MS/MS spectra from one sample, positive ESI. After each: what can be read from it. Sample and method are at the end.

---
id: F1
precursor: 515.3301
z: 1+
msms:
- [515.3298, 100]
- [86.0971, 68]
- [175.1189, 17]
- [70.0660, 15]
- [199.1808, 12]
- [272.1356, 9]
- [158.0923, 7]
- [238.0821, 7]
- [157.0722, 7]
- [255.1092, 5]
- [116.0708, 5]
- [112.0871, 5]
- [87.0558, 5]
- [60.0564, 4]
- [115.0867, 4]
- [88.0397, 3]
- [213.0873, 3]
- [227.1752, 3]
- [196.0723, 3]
The ion is C22H43N8O6+. Class: Polypeptides. (p = 0.99). Collision energy 27.5.
Peaks: m/z 515.3298 C22H43N8O6+ precursor; m/z 272.1356 C10H18N5O4+; m/z 255.1092 C10H15N4O4+; m/z 238.0821 C10H12N3O4+; m/z 227.1752 C12H23N2O2+; m/z 213.0873 C9H13N2O4+; m/z 199.1808 C11H23N2O+; m/z 196.0723 C8H10N3O3+; m/z 175.1189 C6H15N4O2+; m/z 158.0923 C6H12N3O2+; m/z 157.0722 C5H9N4O2+; m/z 116.0708 C5H10NO2+; m/z 115.0867 C5H11N2O+; m/z 112.0871 C5H10N3+; m/z 88.0397 C3H6NO2+; m/z 87.0558 C3H7N2O+; m/z 86.0971 C5H12N+; m/z 70.0660 C4H8N+

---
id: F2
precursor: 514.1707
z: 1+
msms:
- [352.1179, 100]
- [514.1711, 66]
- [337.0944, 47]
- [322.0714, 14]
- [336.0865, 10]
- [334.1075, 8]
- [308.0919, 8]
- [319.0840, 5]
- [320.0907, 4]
The ion is C26H28NO10+. (p = 0.96). Collision energy 27.5.
Peaks: m/z 514.1711 C26H28NO10+ precursor; m/z 352.1179 C20H18NO5+ loss of C6H10O5; m/z 337.0944 C19H15NO5+•; m/z 336.0865 C19H14NO5+ loss of C7H14O5; m/z 334.1075 C20H16NO4+ loss of C6H12O6; m/z 322.0714 C18H12NO5+ loss of C8H16O5; m/z 308.0919 C18H14NO4+

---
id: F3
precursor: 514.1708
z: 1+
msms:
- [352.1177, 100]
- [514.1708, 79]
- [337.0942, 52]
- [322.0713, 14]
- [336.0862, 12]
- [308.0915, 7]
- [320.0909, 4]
The ion is C26H28NO10+. (p = 0.96). Collision energy 27.5.
Peaks: m/z 514.1708 C26H28NO10+ precursor; m/z 352.1177 C20H18NO5+ loss of C6H10O5; m/z 337.0942 C19H15NO5+•; m/z 336.0862 C19H14NO5+ loss of C7H14O5; m/z 322.0713 C18H12NO5+ loss of C8H16O5; m/z 308.0915 C18H14NO4+

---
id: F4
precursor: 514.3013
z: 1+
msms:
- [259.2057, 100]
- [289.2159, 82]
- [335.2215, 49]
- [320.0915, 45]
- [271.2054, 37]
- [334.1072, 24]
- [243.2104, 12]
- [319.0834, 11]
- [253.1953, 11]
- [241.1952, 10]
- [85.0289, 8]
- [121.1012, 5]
Likely formula C26H40O9 ([M+NH4]+, ion C26H44NO9+). (p = 0.99). Collision energy 27.5.
Peaks: m/z 335.2215 C20H31O4+ loss of C6H13NO5; m/z 289.2159 C19H29O2+; m/z 271.2054 C19H27O+; m/z 259.2057 C18H27O+; m/z 253.1953 C19H25+; m/z 243.2104 C18H27+; m/z 241.1952 C18H25+; m/z 121.1012 C9H13+; m/z 85.0289 C4H5O2+

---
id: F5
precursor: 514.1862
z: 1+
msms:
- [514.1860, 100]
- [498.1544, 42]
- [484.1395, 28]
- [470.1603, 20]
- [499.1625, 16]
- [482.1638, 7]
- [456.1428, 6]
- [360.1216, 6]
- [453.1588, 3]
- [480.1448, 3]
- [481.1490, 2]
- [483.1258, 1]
The ion is C30H28NO7+. (p = 0.98). Collision energy 27.5.
Peaks: m/z 514.1860 C30H28NO7+ precursor; m/z 499.1625 C29H25NO7+•; m/z 498.1544 C29H24NO7+ loss of CH4; m/z 484.1395 C28H22NO7+ loss of C2H6; m/z 480.1448 C29H22NO6+ loss of CH6O; m/z 470.1603 C28H24NO6+ loss of C2H4O; m/z 456.1428 C27H22NO6+ loss of C3H6O; m/z 360.1216 C19H20O7+•

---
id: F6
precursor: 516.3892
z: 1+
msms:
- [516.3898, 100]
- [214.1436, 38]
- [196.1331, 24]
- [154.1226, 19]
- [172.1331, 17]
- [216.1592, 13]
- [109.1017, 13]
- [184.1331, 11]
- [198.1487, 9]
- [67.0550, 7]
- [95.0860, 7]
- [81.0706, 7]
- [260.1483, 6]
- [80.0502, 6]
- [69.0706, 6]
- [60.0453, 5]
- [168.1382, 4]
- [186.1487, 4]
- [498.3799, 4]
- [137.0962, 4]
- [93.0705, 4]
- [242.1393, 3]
Tentative composition C28H54NO7+. (p = 0.79). Collision energy 27.5.
Peaks: m/z 516.3898 C28H54NO7+ precursor; m/z 498.3799 C28H52NO6+ loss of H2O; m/z 260.1483 C12H22NO5+; m/z 242.1393 C12H20NO4+; m/z 216.1592 C11H22NO3+; m/z 214.1436 C11H20NO3+; m/z 198.1487 C11H20NO2+; m/z 196.1331 C11H18NO2+; m/z 186.1487 C10H20NO2+; m/z 184.1331 C10H18NO2+; m/z 172.1331 C9H18NO2+; m/z 168.1382 C10H18NO+; m/z 154.1226 C9H16NO+; m/z 137.0962 C9H13O+; m/z 109.1017 C8H13+; m/z 95.0860 C7H11+; m/z 93.0705 C7H9+; m/z 81.0706 C6H9+; m/z 80.0502 C5H6N+; m/z 69.0706 C5H9+; m/z 67.0550 C5H7+; m/z 60.0453 C2H6NO+

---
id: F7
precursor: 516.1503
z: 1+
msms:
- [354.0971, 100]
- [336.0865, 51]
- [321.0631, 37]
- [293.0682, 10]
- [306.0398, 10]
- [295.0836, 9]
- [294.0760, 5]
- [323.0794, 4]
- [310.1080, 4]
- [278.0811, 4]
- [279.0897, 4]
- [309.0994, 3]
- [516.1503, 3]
Likely formula C25H25NO11 ([M+H]+, ion C25H26NO11+). (p = 0.92). Collision energy 27.5.
Peaks: m/z 516.1503 C25H26NO11+ precursor; m/z 354.0971 C19H16NO6+ loss of C6H10O5; m/z 336.0865 C19H14NO5+ loss of C6H12O6; m/z 321.0631 C18H11NO5+•; m/z 294.0760 C17H12NO4+; m/z 293.0682 C17H11NO4+•

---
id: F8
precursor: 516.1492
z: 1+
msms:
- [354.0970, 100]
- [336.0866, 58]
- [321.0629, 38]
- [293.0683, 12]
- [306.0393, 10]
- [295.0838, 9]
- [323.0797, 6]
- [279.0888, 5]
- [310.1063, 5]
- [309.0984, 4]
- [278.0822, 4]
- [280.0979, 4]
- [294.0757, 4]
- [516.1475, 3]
Likely formula C25H25NO11 ([M+H]+, ion C25H26NO11+). (p = 0.92). Collision energy 27.5.
Peaks: m/z 516.1475 C25H26NO11+ precursor; m/z 354.0970 C19H16NO6+ loss of C6H10O5; m/z 336.0866 C19H14NO5+ loss of C6H12O6; m/z 321.0629 C18H11NO5+•; m/z 310.1063 C18H16NO4+; m/z 309.0984 C15H17O7+; m/z 293.0683 C17H11NO4+•; m/z 278.0822 C17H12NO3+

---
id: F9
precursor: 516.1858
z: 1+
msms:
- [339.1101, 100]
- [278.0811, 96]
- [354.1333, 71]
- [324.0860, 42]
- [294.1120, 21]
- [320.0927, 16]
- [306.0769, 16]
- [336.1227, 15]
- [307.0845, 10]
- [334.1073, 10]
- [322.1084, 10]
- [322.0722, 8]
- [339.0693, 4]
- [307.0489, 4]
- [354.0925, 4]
Likely formula C26H29NO10 ([M+H]+, ion C26H30NO10+). (p = 0.92). Collision energy 27.5.
Peaks: m/z 354.1333 C20H20NO5+ loss of C6H10O5; m/z 339.1101 C19H17NO5+•; m/z 336.1227 C20H18NO4+ loss of C6H12O6; m/z 334.1073 C20H16NO4+ loss of C6H14O6; m/z 324.0860 C18H14NO5+ loss of C8H16O5; m/z 322.1084 C19H16NO4+ loss of C7H14O6; m/z 322.0722 C18H12NO5+ loss of C8H18O5; m/z 320.0927 C19H14NO4+ loss of C7H16O6; m/z 307.0845 C18H13NO4+•; m/z 306.0769 C18H12NO4+; m/z 294.1120 C18H16NO3+; m/z 278.0811 C17H12NO3+

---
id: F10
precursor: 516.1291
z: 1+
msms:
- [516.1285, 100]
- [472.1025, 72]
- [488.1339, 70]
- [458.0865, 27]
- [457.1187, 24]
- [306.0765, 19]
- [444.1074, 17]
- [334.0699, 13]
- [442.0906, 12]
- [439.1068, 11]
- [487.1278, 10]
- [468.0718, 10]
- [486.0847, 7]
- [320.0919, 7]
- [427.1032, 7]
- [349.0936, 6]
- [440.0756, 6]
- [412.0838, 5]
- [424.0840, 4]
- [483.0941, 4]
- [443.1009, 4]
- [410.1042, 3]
Likely formula C28H21NO9 ([M+H]+, ion C28H22NO9+). (p = 0.98). Collision energy 27.5.
Peaks: m/z 516.1285 C28H22NO9+ precursor; m/z 488.1339 C27H22NO8+ loss of CO; m/z 487.1278 C27H21NO8+•; m/z 472.1025 C26H18NO8+ loss of C2H4O; m/z 468.0718 C26H14NO8+ loss of C2H8O; m/z 458.0865 C25H16NO8+ loss of C3H6O; m/z 444.1074 C25H18NO7+ loss of C3H4O2; m/z 442.0906 C25H16NO7+ loss of C3H6O2; m/z 440.0756 C25H14NO7+ loss of C3H8O2; m/z 439.1068 C26H17NO6+•; m/z 427.1032 C22H19O9+ loss of C6H3N; m/z 410.1042 C25H16NO5+ loss of C3H6O4; m/z 334.0699 C19H12NO5+ loss of C9H10O4; m/z 320.0919 C19H14NO4+ loss of C9H8O5; m/z 306.0765 C18H12NO4+

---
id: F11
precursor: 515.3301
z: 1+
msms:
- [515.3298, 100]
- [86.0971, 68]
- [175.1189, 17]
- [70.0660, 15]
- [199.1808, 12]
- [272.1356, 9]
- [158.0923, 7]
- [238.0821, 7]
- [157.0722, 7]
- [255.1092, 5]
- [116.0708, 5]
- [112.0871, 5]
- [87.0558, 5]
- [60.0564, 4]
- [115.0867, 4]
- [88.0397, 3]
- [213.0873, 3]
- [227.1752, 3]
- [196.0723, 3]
The ion is C22H43N8O6+. Class: Polypeptides. (p = 0.99). Collision energy 27.5.
Peaks: m/z 515.3298 C22H43N8O6+ precursor; m/z 272.1356 C10H18N5O4+; m/z 255.1092 C10H15N4O4+; m/z 238.0821 C10H12N3O4+; m/z 227.1752 C12H23N2O2+; m/z 213.0873 C9H13N2O4+; m/z 199.1808 C11H23N2O+; m/z 196.0723 C8H10N3O3+; m/z 175.1189 C6H15N4O2+; m/z 158.0923 C6H12N3O2+; m/z 157.0722 C5H9N4O2+; m/z 116.0708 C5H10NO2+; m/z 115.0867 C5H11N2O+; m/z 112.0871 C5H10N3+; m/z 88.0397 C3H6NO2+; m/z 87.0558 C3H7N2O+; m/z 86.0971 C5H12N+; m/z 70.0660 C4H8N+

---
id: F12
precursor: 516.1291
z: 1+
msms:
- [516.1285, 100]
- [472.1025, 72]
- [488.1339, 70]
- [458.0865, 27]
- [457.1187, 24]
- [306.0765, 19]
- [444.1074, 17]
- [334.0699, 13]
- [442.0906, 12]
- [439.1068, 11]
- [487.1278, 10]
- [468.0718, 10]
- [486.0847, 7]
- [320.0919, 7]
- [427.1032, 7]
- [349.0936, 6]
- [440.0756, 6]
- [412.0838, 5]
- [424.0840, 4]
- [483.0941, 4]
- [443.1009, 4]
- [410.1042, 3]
Likely formula C28H21NO9 ([M+H]+, ion C28H22NO9+). (p = 0.98). Collision energy 27.5.
Peaks: m/z 516.1285 C28H22NO9+ precursor; m/z 488.1339 C27H22NO8+ loss of CO; m/z 487.1278 C27H21NO8+•; m/z 472.1025 C26H18NO8+ loss of C2H4O; m/z 468.0718 C26H14NO8+ loss of C2H8O; m/z 458.0865 C25H16NO8+ loss of C3H6O; m/z 444.1074 C25H18NO7+ loss of C3H4O2; m/z 442.0906 C25H16NO7+ loss of C3H6O2; m/z 440.0756 C25H14NO7+ loss of C3H8O2; m/z 439.1068 C26H17NO6+•; m/z 427.1032 C22H19O9+ loss of C6H3N; m/z 410.1042 C25H16NO5+ loss of C3H6O4; m/z 334.0699 C19H12NO5+ loss of C9H10O4; m/z 320.0919 C19H14NO4+ loss of C9H8O5; m/z 306.0765 C18H12NO4+

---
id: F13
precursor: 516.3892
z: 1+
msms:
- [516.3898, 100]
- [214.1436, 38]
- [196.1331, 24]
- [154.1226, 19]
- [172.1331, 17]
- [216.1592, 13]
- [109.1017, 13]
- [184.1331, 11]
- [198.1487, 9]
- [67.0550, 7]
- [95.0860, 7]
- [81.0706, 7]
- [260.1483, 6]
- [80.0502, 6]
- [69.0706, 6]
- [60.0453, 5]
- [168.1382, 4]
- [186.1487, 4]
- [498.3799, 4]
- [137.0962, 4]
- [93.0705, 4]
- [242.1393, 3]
Tentative composition C28H54NO7+. (p = 0.79). Collision energy 27.5.
Peaks: m/z 516.3898 C28H54NO7+ precursor; m/z 498.3799 C28H52NO6+ loss of H2O; m/z 260.1483 C12H22NO5+; m/z 242.1393 C12H20NO4+; m/z 216.1592 C11H22NO3+; m/z 214.1436 C11H20NO3+; m/z 198.1487 C11H20NO2+; m/z 196.1331 C11H18NO2+; m/z 186.1487 C10H20NO2+; m/z 184.1331 C10H18NO2+; m/z 172.1331 C9H18NO2+; m/z 168.1382 C10H18NO+; m/z 154.1226 C9H16NO+; m/z 137.0962 C9H13O+; m/z 109.1017 C8H13+; m/z 95.0860 C7H11+; m/z 93.0705 C7H9+; m/z 81.0706 C6H9+; m/z 80.0502 C5H6N+; m/z 69.0706 C5H9+; m/z 67.0550 C5H7+; m/z 60.0453 C2H6NO+

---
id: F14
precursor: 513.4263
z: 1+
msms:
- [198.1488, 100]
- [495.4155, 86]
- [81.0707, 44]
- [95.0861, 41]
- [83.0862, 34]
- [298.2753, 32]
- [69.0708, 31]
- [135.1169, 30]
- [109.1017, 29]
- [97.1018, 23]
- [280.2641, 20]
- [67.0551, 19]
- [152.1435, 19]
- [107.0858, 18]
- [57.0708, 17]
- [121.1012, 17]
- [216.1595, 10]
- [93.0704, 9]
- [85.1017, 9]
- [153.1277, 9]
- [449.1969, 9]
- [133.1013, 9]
The ion is C29H57N2O5+. Class: Fatty Acyls. (p = 0.99). Collision energy 27.5.
Peaks: m/z 495.4155 C29H55N2O4+ loss of H2O; m/z 298.2753 C18H36NO2+; m/z 280.2641 C18H34NO+; m/z 216.1595 C11H22NO3+; m/z 198.1488 C11H20NO2+; m/z 153.1277 C10H17O+; m/z 152.1435 C10H18N+; m/z 135.1169 C10H15+; m/z 133.1013 C10H13+; m/z 121.1012 C9H13+; m/z 109.1017 C8H13+; m/z 107.0858 C8H11+; m/z 97.1018 C7H13+; m/z 95.0861 C7H11+; m/z 93.0704 C7H9+; m/z 85.1017 C6H13+; m/z 83.0862 C6H11+; m/z 81.0707 C6H9+; m/z 69.0708 C5H9+; m/z 67.0551 C5H7+; m/z 57.0708 C4H9+

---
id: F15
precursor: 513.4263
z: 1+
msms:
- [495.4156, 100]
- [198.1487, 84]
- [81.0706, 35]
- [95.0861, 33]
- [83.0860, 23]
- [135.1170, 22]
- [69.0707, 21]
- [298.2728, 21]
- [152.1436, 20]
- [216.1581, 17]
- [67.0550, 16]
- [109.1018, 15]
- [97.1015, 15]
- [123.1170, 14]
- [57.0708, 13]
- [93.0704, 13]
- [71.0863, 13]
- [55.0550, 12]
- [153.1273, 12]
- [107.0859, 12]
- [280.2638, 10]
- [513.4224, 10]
The ion is C29H57N2O5+. Class: Fatty Acyls. (p = 0.99). Collision energy 27.5.
Peaks: m/z 513.4224 C29H57N2O5+ precursor; m/z 495.4156 C29H55N2O4+ loss of H2O; m/z 280.2638 C18H34NO+; m/z 198.1487 C11H20NO2+; m/z 153.1273 C10H17O+; m/z 152.1436 C10H18N+; m/z 135.1170 C10H15+; m/z 123.1170 C9H15+; m/z 109.1018 C8H13+; m/z 107.0859 C8H11+; m/z 97.1015 C7H13+; m/z 95.0861 C7H11+; m/z 93.0704 C7H9+; m/z 83.0860 C6H11+; m/z 81.0706 C6H9+; m/z 71.0863 C5H11+; m/z 69.0707 C5H9+; m/z 67.0550 C5H7+; m/z 57.0708 C4H9+; m/z 55.0550 C4H7+

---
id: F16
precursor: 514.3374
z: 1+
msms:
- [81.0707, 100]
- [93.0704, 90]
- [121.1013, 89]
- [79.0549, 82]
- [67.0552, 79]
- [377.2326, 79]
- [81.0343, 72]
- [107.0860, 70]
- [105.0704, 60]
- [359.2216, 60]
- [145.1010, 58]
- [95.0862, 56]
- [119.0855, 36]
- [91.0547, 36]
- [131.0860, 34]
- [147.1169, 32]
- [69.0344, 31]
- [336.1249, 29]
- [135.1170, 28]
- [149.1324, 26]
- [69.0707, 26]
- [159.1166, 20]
Likely formula C27H44O8 ([M+NH4]+, ion C27H48NO8+). (p = 0.93). Collision energy 27.5.
Peaks: m/z 159.1166 C12H15+; m/z 149.1324 C11H17+; m/z 147.1169 C11H15+; m/z 145.1010 C11H13+; m/z 135.1170 C10H15+; m/z 131.0860 C10H11+; m/z 121.1013 C9H13+; m/z 119.0855 C9H11+; m/z 107.0860 C8H11+; m/z 105.0704 C8H9+; m/z 95.0862 C7H11+; m/z 93.0704 C7H9+; m/z 91.0547 C7H7+; m/z 81.0707 C6H9+; m/z 81.0343 C5H5O+; m/z 79.0549 C6H7+; m/z 69.0707 C5H9+; m/z 69.0344 C4H5O+; m/z 67.0552 C5H7+

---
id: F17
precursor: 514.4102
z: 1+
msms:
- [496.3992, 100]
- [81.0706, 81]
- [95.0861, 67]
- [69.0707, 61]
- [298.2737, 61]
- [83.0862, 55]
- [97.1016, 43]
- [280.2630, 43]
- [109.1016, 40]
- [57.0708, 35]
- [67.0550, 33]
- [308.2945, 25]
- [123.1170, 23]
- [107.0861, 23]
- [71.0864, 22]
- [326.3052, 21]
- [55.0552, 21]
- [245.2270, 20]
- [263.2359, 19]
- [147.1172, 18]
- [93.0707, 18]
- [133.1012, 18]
Likely formula C29H55NO6 ([M+H]+, ion C29H56NO6+). (p = 0.84). Collision energy 27.5.
Peaks: m/z 496.3992 C29H54NO5+ loss of H2O; m/z 326.3052 C20H40NO2+ loss of C9H16O4; m/z 308.2945 C20H38NO+; m/z 298.2737 C18H36NO2+; m/z 280.2630 C18H34NO+; m/z 245.2270 C18H29+; m/z 147.1172 C11H15+; m/z 133.1012 C10H13+; m/z 123.1170 C9H15+; m/z 109.1016 C8H13+; m/z 107.0861 C8H11+; m/z 97.1016 C7H13+; m/z 95.0861 C7H11+; m/z 93.0707 C7H9+; m/z 83.0862 C6H11+; m/z 81.0706 C6H9+; m/z 71.0864 C5H11+; m/z 69.0707 C5H9+; m/z 67.0550 C5H7+; m/z 57.0708 C4H9+; m/z 55.0552 C4H7+
Chance of each structure for C29H55NO6 [M+H]+: 15% CCCCCCCCCCCC(CC(O)C(CCCCCC)C(=O)O)OC(=O)C(CC(C)C)NC=O; 85% other

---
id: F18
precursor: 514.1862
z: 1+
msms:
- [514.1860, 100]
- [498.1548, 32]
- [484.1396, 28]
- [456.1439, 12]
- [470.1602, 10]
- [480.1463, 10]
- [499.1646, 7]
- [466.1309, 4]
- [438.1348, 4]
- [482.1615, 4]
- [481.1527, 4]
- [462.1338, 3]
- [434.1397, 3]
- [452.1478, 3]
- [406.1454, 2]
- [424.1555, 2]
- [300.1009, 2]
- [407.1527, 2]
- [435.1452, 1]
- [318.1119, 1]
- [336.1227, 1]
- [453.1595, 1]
The ion is C30H28NO7+. (p = 0.98). Collision energy 27.5.
Peaks: m/z 514.1860 C30H28NO7+ precursor; m/z 499.1646 C29H25NO7+•; m/z 498.1548 C29H24NO7+ loss of CH4; m/z 484.1396 C28H22NO7+ loss of C2H6; m/z 482.1615 C29H24NO6+ loss of CH4O; m/z 481.1527 C29H23NO6+•; m/z 480.1463 C29H22NO6+ loss of CH6O; m/z 470.1602 C28H24NO6+ loss of C2H4O; m/z 466.1309 C28H20NO6+ loss of C2H8O; m/z 462.1338 C29H20NO5+ loss of CH8O2; m/z 456.1439 C27H22NO6+ loss of C3H6O; m/z 452.1478 C28H22NO5+ loss of C2H6O2; m/z 438.1348 C27H20NO5+ loss of C3H8O2; m/z 434.1397 C28H20NO4+ loss of C2H8O3; m/z 424.1555 C27H22NO4+ loss of C3H6O3; m/z 406.1454 C27H20NO3+ loss of C3H8O4; m/z 300.1009 C20H14NO2+

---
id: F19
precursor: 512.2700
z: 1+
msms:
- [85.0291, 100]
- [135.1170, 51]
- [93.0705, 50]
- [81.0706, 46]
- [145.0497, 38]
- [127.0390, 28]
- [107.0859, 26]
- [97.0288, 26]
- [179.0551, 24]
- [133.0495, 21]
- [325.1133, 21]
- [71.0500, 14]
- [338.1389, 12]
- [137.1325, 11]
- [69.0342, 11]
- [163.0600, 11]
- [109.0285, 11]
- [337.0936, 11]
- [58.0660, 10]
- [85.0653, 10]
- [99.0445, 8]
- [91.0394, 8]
Likely formula C22H38O12 ([M+NH4]+, ion C22H42NO12+). (p = 0.95). Collision energy 27.5.
Peaks: m/z 325.1133 C12H21O10+ loss of C10H21NO2; m/z 179.0551 C6H11O6+; m/z 163.0600 C6H11O5+; m/z 145.0497 C6H9O4+; m/z 137.1325 C10H17+; m/z 135.1170 C10H15+; m/z 133.0495 C5H9O4+; m/z 127.0390 C6H7O3+; m/z 109.0285 C6H5O2+; m/z 107.0859 C8H11+; m/z 99.0445 C5H7O2+; m/z 97.0288 C5H5O2+; m/z 93.0705 C7H9+; m/z 91.0394 C3H7O3+; m/z 85.0653 C5H9O+; m/z 85.0291 C4H5O2+; m/z 81.0706 C6H9+; m/z 71.0500 C4H7O+; m/z 69.0342 C4H5O+

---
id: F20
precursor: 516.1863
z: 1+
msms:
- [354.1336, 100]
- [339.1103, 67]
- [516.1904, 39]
The ion is C26H30NO10+. (p = 0.93). Collision energy 27.5.
Peaks: m/z 516.1904 C26H30NO10+ precursor; m/z 354.1336 C20H20NO5+ loss of C6H10O5; m/z 339.1103 C19H17NO5+•

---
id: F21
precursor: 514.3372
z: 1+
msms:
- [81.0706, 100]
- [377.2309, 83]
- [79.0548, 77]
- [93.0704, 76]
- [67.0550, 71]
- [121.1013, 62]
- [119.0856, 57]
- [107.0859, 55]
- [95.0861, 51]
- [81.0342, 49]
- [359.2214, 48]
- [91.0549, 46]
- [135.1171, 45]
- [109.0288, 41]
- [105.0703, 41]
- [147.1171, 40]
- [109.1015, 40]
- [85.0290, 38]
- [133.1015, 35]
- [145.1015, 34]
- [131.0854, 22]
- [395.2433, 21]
Likely formula C27H44O8 ([M+NH4]+, ion C27H48NO8+). (p = 0.93). Collision energy 27.5.
Peaks: m/z 395.2433 C22H35O6+ loss of C5H13NO2; m/z 147.1171 C11H15+; m/z 145.1015 C11H13+; m/z 135.1171 C10H15+; m/z 133.1015 C10H13+; m/z 131.0854 C10H11+; m/z 121.1013 C9H13+; m/z 119.0856 C9H11+; m/z 109.1015 C8H13+; m/z 109.0288 C6H5O2+; m/z 107.0859 C8H11+; m/z 105.0703 C8H9+; m/z 95.0861 C7H11+; m/z 93.0704 C7H9+; m/z 91.0549 C7H7+; m/z 85.0290 C4H5O2+; m/z 81.0706 C6H9+; m/z 81.0342 C5H5O+; m/z 79.0548 C6H7+; m/z 67.0550 C5H7+

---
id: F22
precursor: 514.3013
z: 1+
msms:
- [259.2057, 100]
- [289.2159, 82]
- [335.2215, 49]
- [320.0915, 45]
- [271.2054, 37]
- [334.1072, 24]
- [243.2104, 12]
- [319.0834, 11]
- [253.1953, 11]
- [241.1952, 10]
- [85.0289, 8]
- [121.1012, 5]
Likely formula C26H40O9 ([M+NH4]+, ion C26H44NO9+). (p = 0.99). Collision energy 27.5.
Peaks: m/z 335.2215 C20H31O4+ loss of C6H13NO5; m/z 289.2159 C19H29O2+; m/z 271.2054 C19H27O+; m/z 259.2057 C18H27O+; m/z 253.1953 C19H25+; m/z 243.2104 C18H27+; m/z 241.1952 C18H25+; m/z 121.1012 C9H13+; m/z 85.0289 C4H5O2+

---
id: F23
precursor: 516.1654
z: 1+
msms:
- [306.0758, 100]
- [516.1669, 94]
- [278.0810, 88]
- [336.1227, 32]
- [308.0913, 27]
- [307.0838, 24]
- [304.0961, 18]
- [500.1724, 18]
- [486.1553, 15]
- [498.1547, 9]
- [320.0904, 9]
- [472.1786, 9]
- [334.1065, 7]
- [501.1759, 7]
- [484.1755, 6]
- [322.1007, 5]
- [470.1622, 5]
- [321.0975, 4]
The ion is best explained as C29H26NO8+. Collision energy 27.5.
Peaks: m/z 516.1669 C29H26NO8+ precursor; m/z 498.1547 C29H24NO7+ loss of H2O; m/z 486.1553 C28H24NO7+ loss of CH2O; m/z 470.1622 C28H24NO6+ loss of CH2O2; m/z 336.1227 C20H18NO4+ loss of C9H8O4; m/z 334.1065 C20H16NO4+ loss of C9H10O4; m/z 321.0975 C16H17O7+ loss of C13H9NO; m/z 308.0913 C18H14NO4+; m/z 307.0838 C18H13NO4+•; m/z 306.0758 C18H12NO4+; m/z 304.0961 C19H14NO3+; m/z 278.0810 C17H12NO3+

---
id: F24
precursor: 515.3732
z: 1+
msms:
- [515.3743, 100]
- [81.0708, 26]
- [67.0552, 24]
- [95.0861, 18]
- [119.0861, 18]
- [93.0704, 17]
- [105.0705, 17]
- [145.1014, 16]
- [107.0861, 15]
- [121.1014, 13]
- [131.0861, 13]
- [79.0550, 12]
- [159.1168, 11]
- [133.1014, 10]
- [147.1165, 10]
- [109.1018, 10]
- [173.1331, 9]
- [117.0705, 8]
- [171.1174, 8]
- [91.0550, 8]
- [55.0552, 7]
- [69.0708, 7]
The ion is C32H51O5+. (p = 0.99). Collision energy 27.5.
Peaks: m/z 515.3743 C32H51O5+ precursor; m/z 173.1331 C13H17+; m/z 171.1174 C13H15+; m/z 159.1168 C12H15+; m/z 147.1165 C11H15+; m/z 145.1014 C11H13+; m/z 133.1014 C10H13+; m/z 131.0861 C10H11+; m/z 121.1014 C9H13+; m/z 119.0861 C9H11+; m/z 117.0705 C9H9+; m/z 109.1018 C8H13+; m/z 107.0861 C8H11+; m/z 105.0705 C8H9+; m/z 95.0861 C7H11+; m/z 93.0704 C7H9+; m/z 91.0550 C7H7+; m/z 81.0708 C6H9+; m/z 79.0550 C6H7+; m/z 69.0708 C5H9+; m/z 67.0552 C5H7+; m/z 55.0552 C4H7+

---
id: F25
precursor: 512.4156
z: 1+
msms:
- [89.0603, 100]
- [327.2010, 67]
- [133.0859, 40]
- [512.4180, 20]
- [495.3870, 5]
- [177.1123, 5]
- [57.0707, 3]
Likely formula C26H54O8 ([M+NH4]+, ion C26H58NO8+). Class: Organooxygen compounds. (p = 0.95). Collision energy 27.5.
Peaks: m/z 512.4180 C26H58NO8+ precursor; m/z 327.2010 C14H31O8+ loss of C12H27N; m/z 177.1123 C8H17O4+; m/z 133.0859 C6H13O3+; m/z 89.0603 C4H9O2+
Chance of each structure for C26H54O8 [M+NH4]+: 30% Dodecylheptaglycol, CCCCCCCCCCCCOCCOCCOCCOCCOCCOCCOCCO; 5% CCCCCCCCCCC(C)OCCOCCOCCOCCOCCOCCOCCO (in silico); 65% other

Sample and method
Organism listed for the study: Coptis chinensis
Acquired on: Q Exactive
Data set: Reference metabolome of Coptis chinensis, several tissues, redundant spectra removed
